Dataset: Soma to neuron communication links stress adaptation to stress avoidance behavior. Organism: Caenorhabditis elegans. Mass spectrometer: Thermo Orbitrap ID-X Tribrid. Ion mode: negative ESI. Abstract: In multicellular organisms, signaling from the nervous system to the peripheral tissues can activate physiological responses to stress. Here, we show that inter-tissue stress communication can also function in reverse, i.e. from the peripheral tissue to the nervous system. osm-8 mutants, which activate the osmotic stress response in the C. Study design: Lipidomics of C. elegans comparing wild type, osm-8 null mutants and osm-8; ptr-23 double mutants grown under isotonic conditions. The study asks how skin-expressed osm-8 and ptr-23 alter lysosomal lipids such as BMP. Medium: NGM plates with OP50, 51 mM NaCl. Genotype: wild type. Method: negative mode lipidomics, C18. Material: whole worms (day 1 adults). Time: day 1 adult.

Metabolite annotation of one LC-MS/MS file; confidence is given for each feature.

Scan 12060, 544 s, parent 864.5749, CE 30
++++ [> 60 %]: m/z 277.217 [C18H29O2-]; 305.249 [C20H33O2-]
+++ [25–60 %]: m/z 790.539 [C45H77NO8P- loss of C3H6O2]
++ [5–25 %]: m/z 168.043 [C4H11NO4P-]; 279.233 [C18H31O2-]; 303.233 [C20H31O2-]; 306.252
+ [≤ 5 %]: m/z 278.221; 307.264 [C20H35O2-]; 502.294 [C25H45NO7P-]; 791.544
ID: PC 18:3_20:3, C46H80NO8P, [M+CH3COO]-; phosphatidylcholine by its class-specific fragments. Chain lengths come from the fragments; sn-positions and double-bond positions are open.

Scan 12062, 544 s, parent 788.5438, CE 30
++++ [> 60 %]: m/z 267.233 [C17H31O2-]; 279.233 [C18H31O2-]
+++ [25–60 %]: m/z 227.202 [C14H27O2-]; 239.202 [C15H27O2-]; 265.218 [C17H29O2-]; 714.509 [C39H73NO8P- loss of C3H6O2]
++ [5–25 %]: m/z 225.186 [C14H25O2-]; 241.217 [C15H29O2-]; 251.203 [C16H27O2-]; 255.234 [C16H31O2-]; 280.236; 281.249 [C18H33O2-]; 301.218 [C20H29O2-]; 302.222; 303.227; 305.249 [C20H33O2-]; 306.253; 715.514
ID: PC 32:2, C40H76NO8P, [M+CH3COO]-; phosphatidylcholine by its class-specific fragments.

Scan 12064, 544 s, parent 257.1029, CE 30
++++ [> 60 %]: m/z 257.104 [precursor]
+++ [25–60 %]: m/z 57.035 [C3H5O-]; 83.050 [C5H7O- loss of C7H10O5]; 87.009 [C3H3O3- loss of C9H14O3]; 137.061 [C8H9O2- loss of C4H8O4]; 153.093 [C9H13O2- loss of C3H4O4]
++ [5–25 %]: m/z 143.857; 213.115
ID: Composition C12H17O6-; not identified further. Estimated probability 0.99.

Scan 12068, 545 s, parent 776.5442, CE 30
++++ [> 60 %]: m/z 267.233 [C17H31O2-]; 281.249 [C18H33O2-]
+++ [25–60 %]: m/z 213.186 [C13H25O2-]; 241.217 [C15H29O2-]; 253.217 [C16H29O2-]; 301.217 [C20H29O2-]; 702.504
++ [5–25 %]: m/z 168.044 [C4H11NO4P-]; 224.072 [C14H10NO2-]; 257.229; 268.237; 281.285 [C19H37O-]; 282.251; 302.222; 492.307
+ [≤ 5 %]: m/z 154.998
ID: Fragments are those of a phosphatidylcholine. Mass fits PC 31:1, C39H76NO8P, as [M+CH3COO]-.

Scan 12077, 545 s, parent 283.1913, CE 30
++++ [> 60 %]: m/z 283.195 [precursor]
+++ [25–60 %]: m/z 57.034 [C3H5O-]; 83.050 [C5H7O-]; 99.045 [C5H7O2- loss of C11H20O2]; 239.202 [C15H27O2- loss of CO2]
++ [5–25 %]: m/z 137.824
ID: Composition C16H27O4-; not identified further. Estimated probability 0.99.
Ranked candidates for C16H28O4 [M-H]-: Koninginin A, CCCCCCC1OC23OC1CCC2C(O)CCC3O, p=0.18; none of these, p=0.82

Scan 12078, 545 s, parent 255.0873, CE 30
++++ [> 60 %]: m/z 62.896; 87.009 [C3H3O3- loss of C9H12O3]; 99.045 [C5H7O2- loss of C7H8O4]; 210.885; 255.085 [precursor]
ID: Composition C12H15O6-; not identified further. Estimated probability 0.96.

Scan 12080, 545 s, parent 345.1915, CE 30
++++ [> 60 %]: m/z 59.014 [C2H3O2-]
++ [5–25 %]: m/z 87.009 [C3H3O3-]; 97.067 [C6H9O-]; 99.989; 113.061 [C6H9O2-]
ID: Composition C17H29O7-; not identified further. Estimated probability 0.97.

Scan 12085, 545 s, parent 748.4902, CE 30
++++ [> 60 %]: m/z 267.233 [C17H31O2-]; 301.218 [C20H29O2-]; 302.220
+++ [25–60 %]: m/z 268.237
++ [5–25 %]: m/z 115.105; 140.013 [C2H7NO4P-]; 173.903; 257.228 [C19H29-]; 288.203; 464.275
ID: PE 17:1_20:5, C42H72NO8P, [M-H]-; phosphatidylethanolamine by its class-specific fragments.

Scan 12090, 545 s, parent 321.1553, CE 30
++++ [> 60 %]: m/z 59.014 [C2H3O2-]
+++ [25–60 %]: m/z 57.035 [C3H5O-]; 90.045; 251.094
ID: Composition C14H25O8-; not identified further. Estimated probability 0.95.

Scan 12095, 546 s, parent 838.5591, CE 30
++++ [> 60 %]: m/z 301.217 [C20H29O2-]
+++ [25–60 %]: m/z 255.233 [C16H31O2-]; 764.524 [C43H75NO8P- loss of C3H6O2]
++ [5–25 %]: m/z 168.043 [C4H11NO4P-]; 257.227 [C19H29-]; 275.202 [C18H27O2-]; 302.221; 480.310 [C23H47NO7P-]
+ [≤ 5 %]: m/z 224.070 [C7H15NO5P-]; 765.527
ID: Level 3: PC 16:0_20:5 | C44H78NO8P | [M+CH3COO]-. Double-bond positions are not determined.

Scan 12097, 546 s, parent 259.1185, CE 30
++++ [> 60 %]: m/z 87.009 [C3H3O3- loss of C9H16O3]; 259.119 [precursor]
+++ [25–60 %]: m/z 59.014 [C2H3O2-]
++ [5–25 %]: m/z 57.034 [C3H5O-]; 99.045 [C5H7O2- loss of C7H12O4]; 111.082 [C7H11O- loss of C5H8O5]; 127.078; 143.072 [C7H11O3- loss of C5H8O3]
ID: Composition C12H19O6-; not identified further. Estimated probability 1.00.

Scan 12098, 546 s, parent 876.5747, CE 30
++++ [> 60 %]: m/z 293.249 [C19H33O2-]; 301.217 [C20H29O2-]
++ [5–25 %]: m/z 168.044 [C4H11NO4P-]; 257.229; 302.222; 518.325 [C26H49NO7P-]; 802.538 [C46H77NO8P- loss of C3H6O2]
+ [≤ 5 %]: m/z 293.208; 294.254; 803.546
ID: Lipid: PC 19:2_20:5 (C47H80NO8P, [M+CH3COO]-).
